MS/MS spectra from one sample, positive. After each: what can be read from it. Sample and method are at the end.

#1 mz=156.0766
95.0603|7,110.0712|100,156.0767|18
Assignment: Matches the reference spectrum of histidine. Formula C6H9N3O2, ion [M+H]+, structure NC(Cc1cnc[nH]1)C(=O)O. No standard was run, so an isomer is possible. Retention 0.3 min.
Fragment ions: 95.0603 C5H7N2+ (CH3NO2 lost); 110.0712 C5H8N3+ histidine immonium; 156.0767 C6H10N3O2+ (precursor)

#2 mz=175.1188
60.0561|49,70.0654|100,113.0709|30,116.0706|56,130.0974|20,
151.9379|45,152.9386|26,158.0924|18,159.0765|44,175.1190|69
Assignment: C6H14N4O2, [M+H]+: Arginine or an isomer (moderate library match). N=C(N)NCCCC(N)C(=O)O. Retention 0.3 min.
Fragment ions: 70.0654 C4H8N+; 113.0709 C5H9N2O+ (CH6N2O lost); 116.0706 C5H10NO2+ (CH5N3 lost); 130.0974 C5H12N3O+ (CH3NO lost); 158.0924 C6H12N3O2+ (NH3 lost); 175.1190 C6H15N4O2+ (precursor)

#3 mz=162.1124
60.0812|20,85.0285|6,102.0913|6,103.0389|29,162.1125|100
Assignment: The ion is C7H16NO3+. Retention 0.3 min.
Fragment ions: 60.0812 C3H10N+; 85.0285 C4H5O2+ (C3H11NO lost); 102.0913 C5H12NO+ (C2H4O2 lost); 103.0389 C4H7O3+ (C3H9N lost); 162.1125 C7H16NO3+ (precursor)

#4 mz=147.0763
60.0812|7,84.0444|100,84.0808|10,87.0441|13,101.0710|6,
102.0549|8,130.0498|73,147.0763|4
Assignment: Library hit: Glutamine; C5H10N2O3; [M+H]+; N=C(O)CCC(N)C(=O)O. Retention 0.3 min.
Fragment ions: 84.0444 C4H6NO+ (CH5NO2 lost); 101.0710 C4H9N2O+ (CH2O2 lost); 102.0549 C4H8NO2+ (CH3NO lost); 130.0498 C5H8NO3+ (NH3 lost); 147.0763 C5H11N2O3+ (precursor)

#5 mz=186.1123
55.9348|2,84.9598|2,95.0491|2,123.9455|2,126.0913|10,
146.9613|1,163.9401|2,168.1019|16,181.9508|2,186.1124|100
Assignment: The ion is C9H16NO3+. This ion alone may not settle the call. Retention 0.3 min.
Fragment ions: 95.0491 C6H7O+ (C3H9NO2 lost); 126.0913 C7H12NO+ (C2H4O2 lost); 168.1019 C9H14NO2+ (H2O lost); 186.1124 C9H16NO3+ (precursor)

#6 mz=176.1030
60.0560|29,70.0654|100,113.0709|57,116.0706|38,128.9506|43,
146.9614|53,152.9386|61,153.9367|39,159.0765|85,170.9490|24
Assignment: C6H14N3O3+; most likely C6H13N3O3 as [M+H]+. No structure assigned. Likely class: Carboxylic acids and derivatives. Retention 0.4 min.
Chance of each structure for C6H13N3O3 [M+H]+: Citrulline, NC(=O)NCCCC(N)C(=O)O (0.38); 5-Guanidino-2-hydroxypentanoic acid, N=C(N)NCCCC(O)C(=O)O (0.10); other (0.52)
Fragment ions: 70.0654 C4H8N+; 113.0709 C5H9N2O+ (CH5NO2 lost); 116.0706 C5H10NO2+ (CH4N2O lost); 159.0765 C6H11N2O3+ (NH3 lost)

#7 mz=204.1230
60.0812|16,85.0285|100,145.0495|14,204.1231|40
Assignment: The ion is C9H18NO4+. Retention 0.4 min.
Fragment ions: 60.0812 C3H10N+; 85.0285 C4H5O2+; 145.0495 C6H9O4+ (C3H9N lost); 204.1231 C9H18NO4+ (precursor)

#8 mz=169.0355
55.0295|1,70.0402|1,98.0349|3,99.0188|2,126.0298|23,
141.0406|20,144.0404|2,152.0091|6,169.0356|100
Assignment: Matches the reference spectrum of Uric acid. Formula C5H4N4O3, ion [M+H]+, structure O=c1[nH]c(=O)c2[nH]c(=O)[nH]c2[nH]1. Regioisomers cannot be ruled out by MS2. Retention 0.4 min.
Fragment ions: 98.0349 C3H4N3O+ (C2HNO2 lost); 99.0188 C3H3N2O2+ (C2H2N2O lost); 126.0298 C4H4N3O2+ (HNCO lost); 141.0406 C4H5N4O2+ (CO lost); 169.0356 C5H5N4O3+ (precursor)

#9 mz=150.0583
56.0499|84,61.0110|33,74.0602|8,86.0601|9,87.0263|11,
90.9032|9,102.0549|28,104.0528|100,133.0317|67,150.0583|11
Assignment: Methionine, C5H11NO2S, [M+H]+, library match (level 2). SMILES CSCCC(N)C(=O)O Regioisomers cannot be ruled out by MS2. Retention 0.4 min.
Fragment ions: 56.0499 C3H6N+ (C2H6O2S lost); 61.0110 C2H5S+ (C3H7NO2 lost); 74.0602 C3H8NO+ (C2H4OS lost); 87.0263 C4H7S+ (CH5NO2 lost); 102.0549 C4H8NO2+ (CH4S lost); 104.0528 C4H10NS+ (CH2O2 lost); 133.0317 C5H9O2S+ (NH3 lost); 150.0583 C5H12NO2S+ (precursor)

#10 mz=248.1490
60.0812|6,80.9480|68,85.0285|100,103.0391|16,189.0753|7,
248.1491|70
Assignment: Lipid: CAR 4:0;O (C11H21NO5, [M+H]+). Only the carbons, unsaturation and extra oxygens of the chain are known. Retention 0.4 min.
Fragment ions: 60.0812 C3H10N+; 85.0285 C4H5O2+; 103.0391 C4H7O3+; 189.0753 C8H13O5+ (C3H9N lost); 248.1491 C11H22NO5+ (precursor)

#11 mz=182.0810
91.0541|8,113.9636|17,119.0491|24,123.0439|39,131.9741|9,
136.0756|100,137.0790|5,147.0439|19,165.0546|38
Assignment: [M+H]+ of Tyrosine (C9H11NO3); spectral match. NC(Cc1ccc(O)cc1)C(=O)O. Retention 0.5 min.
Fragment ions: 91.0541 C7H7+ (C2H5NO3 lost); 119.0491 C8H7O+ (CH5NO2 lost); 123.0439 C7H7O2+ (C2H5NO lost); 136.0756 C8H10NO+ (CH2O2 lost); 147.0439 C9H7O2+ (H2O + NH3 lost); 165.0546 C9H9O3+ (NH3 lost)

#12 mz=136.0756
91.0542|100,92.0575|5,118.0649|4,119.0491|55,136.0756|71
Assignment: The ion is C8H10NO+. May be an in-source fragment. Retention 0.5 min.
Fragment ions: 91.0542 C7H7+ (CH3NO lost); 118.0649 C8H8N+ (H2O lost); 119.0491 C8H7O+ (NH3 lost); 136.0756 C8H10NO+ (precursor)

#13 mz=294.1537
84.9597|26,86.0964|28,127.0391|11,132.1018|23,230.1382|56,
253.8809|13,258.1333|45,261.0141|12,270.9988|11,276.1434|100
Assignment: C12H24NO7+; most likely C12H23NO7 as [M+H]+. No structure assigned. Retention 0.5 min.
Fragment ions: 86.0964 C5H12N+; 127.0391 C6H7O3+; 132.1018 C6H14NO2+; 230.1382 C11H20NO4+ (CH2O2 + H2O lost); 258.1333 C12H20NO5+ (2 H2O lost); 276.1434 C12H22NO6+ (H2O lost)

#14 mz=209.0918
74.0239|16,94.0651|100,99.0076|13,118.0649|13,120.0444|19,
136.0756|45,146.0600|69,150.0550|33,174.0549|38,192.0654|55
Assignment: Putatively Kynurenine (C10H12N2O3, [M+H]+): Nc1ccccc1C(=O)CC(N)C(=O)O No standard was run, so an isomer is possible. Retention 0.8 min.
Fragment ions: 74.0239 C2H4NO2+; 94.0651 C6H8N+; 99.0076 C4H3O3+; 118.0649 C8H8N+ (C2H5NO3 lost); 120.0444 C7H6NO+ (C3H7NO2 lost); 136.0756 C8H10NO+ (C2H3NO2 lost); 146.0600 C9H8NO+ (CH5NO2 lost); 150.0550 C8H8NO2+ (C2H5NO lost); 174.0549 C10H8NO2+ (H2O + NH3 lost); 192.0654 C10H10NO3+ (NH3 lost)

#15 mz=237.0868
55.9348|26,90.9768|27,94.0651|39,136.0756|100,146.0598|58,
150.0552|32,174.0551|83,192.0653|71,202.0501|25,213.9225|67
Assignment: [M+H]+ of C11H12N2O4. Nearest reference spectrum Formylkynurenine, O=CNc1ccccc1C(=O)CC(N)C(=O)O; the fit is partial, so an isomer is as likely. Retention 0.8 min.
Fragment ions: 94.0651 C6H8N+; 136.0756 C8H10NO+; 146.0598 C9H8NO+ (C2H5NO3 lost); 150.0552 C8H8NO2+ (C3H5NO2 lost); 174.0551 C10H8NO2+ (CH5NO2 lost); 192.0653 C10H10NO3+ (CH3NO lost); 202.0501 C11H8NO3+ (H2O + NH3 lost)

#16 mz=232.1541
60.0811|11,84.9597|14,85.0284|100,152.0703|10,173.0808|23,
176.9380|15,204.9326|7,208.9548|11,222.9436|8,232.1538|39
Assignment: [M+H]+ of CAR 4:0, C11H21NO4 (rule-based lipid annotation). Branching and the place of the chain on the backbone are not determined. Retention 1.1 min.
Fragment ions: 60.0811 C3H10N+; 85.0284 C4H5O2+; 152.0703 C8H10NO2+ (C3H12O2 lost); 173.0808 C8H13O4+ (C3H9N lost); 232.1538 C11H22NO4+ (precursor)

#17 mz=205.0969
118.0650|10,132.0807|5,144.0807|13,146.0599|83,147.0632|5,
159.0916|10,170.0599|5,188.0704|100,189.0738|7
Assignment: Level 2: Tryptophan | C11H12N2O2 | [M+H]+ | c1cccc2c(CC(N)C(=O)O)c[nH]c12 Could also be O=C(O)CNCc1c[nH]c2ccccc12. Retention 1.6 min.
Fragment ions: 118.0650 C8H8N+ (C3H5NO2 lost); 132.0807 C9H10N+ (C2H3NO2 lost); 144.0807 C10H10N+ (CH3NO2 lost); 146.0599 C9H8NO+ (C2H5NO lost); 159.0916 C10H11N2+ (CH2O2 lost); 170.0599 C11H8NO+ (H2O + NH3 lost); 188.0704 C11H10NO2+ (NH3 lost)

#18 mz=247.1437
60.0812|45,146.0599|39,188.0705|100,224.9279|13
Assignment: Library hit: Hypaphorine; C14H18N2O2; [M+H]+; C[N+](C)(C)C(Cc1c[nH]c2ccccc12)C(=O)[O-]. Isomers are not excluded. Retention 2.6 min.
Fragment ions: 60.0812 C3H10N+ protonated trimethylamine; 146.0599 C9H8NO+; 188.0705 C11H10NO2+ (C3H9N lost)

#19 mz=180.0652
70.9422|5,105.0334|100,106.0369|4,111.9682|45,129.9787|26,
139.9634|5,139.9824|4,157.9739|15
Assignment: The ion is C9H10NO3+. Retention 3.0 min.
Fragment ions: 105.0334 C7H5O+ (C2H5NO2 lost)

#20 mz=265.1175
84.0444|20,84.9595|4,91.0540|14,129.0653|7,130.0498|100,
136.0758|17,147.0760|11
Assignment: Phenylacetylglutamine, C13H16N2O4, [M+H]+, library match (level 2). SMILES N=C(O)CCC(N=C(O)Cc1ccccc1)C(=O)O. Retention 3.3 min.
Fragment ions: 84.0444 C4H6NO+; 91.0540 C7H7+ benzyl/tropylium; 129.0653 C5H9N2O2+; 130.0498 C5H8NO3+; 136.0758 C8H10NO+; 147.0760 C5H11N2O3+

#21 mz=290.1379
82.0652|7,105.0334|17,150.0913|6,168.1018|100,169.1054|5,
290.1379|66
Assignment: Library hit: Benzoylecgonine; C16H19NO4; [M+H]+; c1cccc(C(=O)OC2CC3CCC(C2C(=O)O)N3C)c1. Retention 3.9 min.
Fragment ions: 82.0652 C5H8N+; 105.0334 C7H5O+ benzoyl; 150.0913 C9H12NO+; 168.1018 C9H14NO2+; 290.1379 C16H20NO4+ (precursor)

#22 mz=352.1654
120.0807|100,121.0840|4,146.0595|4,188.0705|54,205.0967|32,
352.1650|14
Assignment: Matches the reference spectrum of H-phe-trp-oh. Formula C20H21N3O3, ion [M+H]+, structure NC(Cc1ccccc1)C(=O)NC(Cc1c[nH]c2ccccc12)C(=O)O. No standard was run, so an isomer is possible. Retention 4.4 min.
Fragment ions: 120.0807 C8H10N+ phenylalanine immonium; 146.0595 C9H8NO+; 188.0705 C11H10NO2+; 205.0967 C11H13N2O2+; 352.1650 C20H22N3O3+ (precursor)

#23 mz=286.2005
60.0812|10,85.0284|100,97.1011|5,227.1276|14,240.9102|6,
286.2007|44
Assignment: The ion is C15H28NO4+. Retention 4.7 min.
Fragment ions: 60.0812 C3H10N+; 85.0284 C4H5O2+; 97.1011 C7H13+; 227.1276 C12H19O4+ (C3H9N lost); 286.2007 C15H28NO4+ (precursor)

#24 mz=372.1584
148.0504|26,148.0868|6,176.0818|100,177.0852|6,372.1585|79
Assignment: Best structure, with high confidence: Trazodone, O=c1n(CCCN2CCN(c3cccc(Cl)c3)CC2)nc2ccccn12 (C19H22ClN5O, [M+H]+). Likely class: Diazinanes. Retention 4.8 min.
Chance of each structure for C19H22ClN5O [M+H]+: Trazodone, O=c1n(CCCN2CCN(c3cccc(Cl)c3)CC2)nc2ccccn12 (1.00); other (0.00)
Fragment ions: 148.0504 C7H6N3O+; 148.0868 C8H10N3+; 176.0818 C9H10N3O+; 372.1585 C19H23ClN5O+ (precursor)

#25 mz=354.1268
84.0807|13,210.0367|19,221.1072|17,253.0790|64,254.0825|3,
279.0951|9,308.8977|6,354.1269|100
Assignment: C19H20N3O2S+; most likely C19H19N3O2S as [M+H]+. No structure assigned. Retention 4.8 min.
Chance of each structure for C19H19N3O2S [M+H]+: O=C(O)CN1CCN(C2=Nc3ccccc3Sc3ccccc32)CC1 (in silico) (0.20); other (0.80)
Fragment ions: 84.0807 C5H10N+; 210.0367 C13H8NS+; 221.1072 C15H13N2+; 253.0790 C15H13N2S+; 279.0951 C17H15N2S+ (C2H5NO2 lost); 354.1269 C19H20N3O2S+ (precursor)

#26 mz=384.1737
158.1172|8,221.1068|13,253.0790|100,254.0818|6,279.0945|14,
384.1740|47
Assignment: [M+H]+, C21H25N3O2S, OCCOCCN1CCN(C2=Nc3ccccc3Sc3ccccc32)CC1, Quetiapine [level 2] A positional isomer or stereoisomer could give the same spectrum. Retention 4.9 min.
Fragment ions: 158.1172 C8H16NO2+; 221.1068 C15H13N2+; 253.0790 C15H13N2S+; 279.0945 C17H15N2S+; 384.1740 C21H26N3O2S+ (precursor)

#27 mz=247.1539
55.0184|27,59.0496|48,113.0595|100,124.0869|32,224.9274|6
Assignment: C12H23O5+; most likely C12H22O5 as [M+H]+. No structure assigned. Retention 5.2 min.
Fragment ions: 55.0184 C3H3O+; 59.0496 C3H7O+; 113.0595 C6H9O2+

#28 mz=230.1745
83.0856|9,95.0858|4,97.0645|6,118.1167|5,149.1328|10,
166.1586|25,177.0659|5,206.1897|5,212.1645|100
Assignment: C12H24NO3+; most likely C12H23NO3 as [M+H]+. No structure assigned. Retention 5.4 min.
Chance of each structure for C12H23NO3 [M+H]+: 12-amino-12-oxododecanoic acid, NC(=O)CCCCCCCCCCC(=O)O (in silico) (0.21); other (0.79)
Fragment ions: 83.0856 C6H11+; 95.0858 C7H11+; 97.0645 C6H9O+; 149.1328 C11H17+ (CH7NO3 lost); 166.1586 C11H20N+ (CH2O2 + H2O lost); 212.1645 C12H22NO2+ (H2O lost)

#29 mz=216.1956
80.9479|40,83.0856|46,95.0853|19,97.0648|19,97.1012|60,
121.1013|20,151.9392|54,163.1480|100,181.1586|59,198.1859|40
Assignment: The ion is C12H26NO2+. Retention 5.5 min.
Fragment ions: 83.0856 C6H11+; 95.0853 C7H11+; 97.0648 C6H9O+; 97.1012 C7H13+; 121.1013 C9H13+ (C3H13NO2 lost); 163.1480 C12H19+ (2 H2O + NH3 lost); 181.1586 C12H21O+ (H2O + NH3 lost); 198.1859 C12H24NO+ (H2O lost)

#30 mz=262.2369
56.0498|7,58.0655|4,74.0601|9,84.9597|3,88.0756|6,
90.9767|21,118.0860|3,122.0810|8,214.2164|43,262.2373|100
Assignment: The ion is C14H32NO3+. Likely class: Organonitrogen compounds. Retention 5.5 min.
Chance of each structure for C14H32NO3 [M]+: CCCCCCCCCC[N+](O)(CCO)CCO (in silico) (0.15); other (0.85)
Fragment ions: 56.0498 C3H6N+; 58.0655 C3H8N+; 74.0601 C3H8NO+; 88.0756 C4H10NO+; 118.0860 C5H12NO2+; 122.0810 C4H12NO3+; 214.2164 C13H28NO+ (CH4O2 lost); 262.2373 C14H32NO3+ (precursor)

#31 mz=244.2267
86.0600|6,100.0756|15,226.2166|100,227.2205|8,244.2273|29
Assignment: C14H30NO2+; most likely C14H29NO2 as [M+H]+. No structure assigned. Retention 5.6 min.
Fragment ions: 86.0600 C4H8NO+; 100.0756 C5H10NO+; 226.2166 C14H28NO+ (H2O lost); 244.2273 C14H30NO2+ (precursor)

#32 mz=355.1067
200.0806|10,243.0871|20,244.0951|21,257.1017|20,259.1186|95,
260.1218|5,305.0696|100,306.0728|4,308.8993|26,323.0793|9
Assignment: C14H19N4O5S+; most likely C14H18N4O5S as [M+H]+. No structure assigned. Retention 5.6 min.
Fragment ions: 243.0871 C12H11N4O2+; 244.0951 C12H12N4O2+•; 259.1186 C13H15N4O2+ (CH4O3S lost); 305.0696 C13H13N4O3S+ (CH6O2 lost)

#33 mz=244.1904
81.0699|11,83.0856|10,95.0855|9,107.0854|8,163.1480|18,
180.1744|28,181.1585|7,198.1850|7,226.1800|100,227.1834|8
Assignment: C13H26NO3+; most likely C13H25NO3 as [M+H]+. No structure assigned. Likely class: Fatty Acyls. Retention 5.8 min.
Chance of each structure for C13H25NO3 [M+H]+: 13-amino-13-oxotridecanoic acid, NC(=O)CCCCCCCCCCCC(=O)O (in silico) (0.21); other (0.79)
Fragment ions: 81.0699 C6H9+; 83.0856 C6H11+; 95.0855 C7H11+; 107.0854 C8H11+; 163.1480 C12H19+ (CH7NO3 lost); 180.1744 C12H22N+ (CH2O2 + H2O lost); 181.1585 C12H21O+ (CH5NO2 lost); 198.1850 C12H24NO+ (CH2O2 lost); 226.1800 C13H24NO2+ (H2O lost)

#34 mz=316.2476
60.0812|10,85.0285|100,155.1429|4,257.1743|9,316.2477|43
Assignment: Lipid CAR 10:0 (C17H33NO4, [M+H]+), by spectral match. Retention 5.8 min.
Fragment ions: 60.0812 C3H10N+; 85.0285 C4H5O2+; 155.1429 C10H19O+; 257.1743 C14H25O4+ (C3H9N lost); 316.2477 C17H34NO4+ (precursor)

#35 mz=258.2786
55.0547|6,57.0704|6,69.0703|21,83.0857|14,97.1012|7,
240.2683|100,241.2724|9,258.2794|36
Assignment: C16H36NO+; most likely C16H35NO as [M+H]+. No structure assigned. Retention 5.9 min.
Chance of each structure for C16H35NO [M+H]+: 1-aminohexadecan-2-ol, CCCCCCCCCCCCCCC(O)CN (0.22); CCCCCCCCCCCCC(O)CCCN (in silico) (0.03); other (0.75)
Fragment ions: 55.0547 C4H7+; 57.0704 C4H9+; 69.0703 C5H9+; 83.0857 C6H11+; 97.1012 C7H13+; 240.2683 C16H34N+ (H2O lost); 258.2794 C16H36NO+ (precursor)

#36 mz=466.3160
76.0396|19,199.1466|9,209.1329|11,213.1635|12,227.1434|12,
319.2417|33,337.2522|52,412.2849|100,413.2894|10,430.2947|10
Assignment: [M+H]+ of glycocholic acid (C26H43NO6); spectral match. CC(CCC(=O)NCC(=O)O)C1CCC2C3C(O)CC4CC(O)CCC4(C)C3CC(O)C12C Isomers are not excluded. Retention 5.9 min.
Fragment ions: 76.0396 C2H6NO2+; 209.1329 C16H17+; 213.1635 C16H21+; 227.1434 C16H19O+; 319.2417 C24H31+; 337.2522 C24H33O+; 412.2849 C26H38NO3+ (3 H2O lost); 430.2947 C26H40NO4+ (2 H2O lost)

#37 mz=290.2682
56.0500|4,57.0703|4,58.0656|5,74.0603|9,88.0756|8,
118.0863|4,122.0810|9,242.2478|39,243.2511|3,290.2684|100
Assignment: The ion is C16H36NO3+. Retention 6.2 min.
Fragment ions: 56.0500 C3H6N+; 57.0703 C4H9+; 58.0656 C3H8N+; 74.0603 C3H8NO+; 88.0756 C4H10NO+; 118.0863 C5H12NO2+; 122.0810 C4H12NO3+; 242.2478 C15H32NO+ (CH4O2 lost); 290.2684 C16H36NO3+ (precursor)

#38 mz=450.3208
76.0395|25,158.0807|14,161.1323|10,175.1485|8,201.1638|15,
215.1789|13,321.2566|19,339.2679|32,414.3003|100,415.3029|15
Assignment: C26H43NO5, seen as [M+H]+. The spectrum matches Glycoursodeoxycholic acid, CC(CCC(=O)NCC(=O)O)C1CCC2C3C(O)CC4CC(O)CCC4(C)C3CCC12C (MSI level 2). The isomer glycodeoxycholic acid (CC(CCC(=O)NCC(=O)O)C1CCC2C3CCC4CC(O)CCC4(C)C3CC(O)C12C) fits about as well. Retention 6.5 min.
Fragment ions: 76.0395 C2H6NO2+; 158.0807 C7H12NO3+; 161.1323 C12H17+; 175.1485 C13H19+; 201.1638 C15H21+; 215.1789 C16H23+; 321.2566 C24H33+; 339.2679 C24H35O+; 414.3003 C26H40NO3+ (2 H2O lost)

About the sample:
Source: Homo sapiens
Acquired on: Q Exactive
Preparation in this study: 80% ethanol extraction of NIST SRM 1950 serum; UHPLC on Phenomenex Luna 1.6 um C18 Polar column coupled to Q Exactive Orbitrap.
Extract: 80% ethanol
Dose: dilution factor 0.25
Method: C18 Polar column, Q Exactive, LC-MS/MS
Material: serum (NIST SRM 1950)
Data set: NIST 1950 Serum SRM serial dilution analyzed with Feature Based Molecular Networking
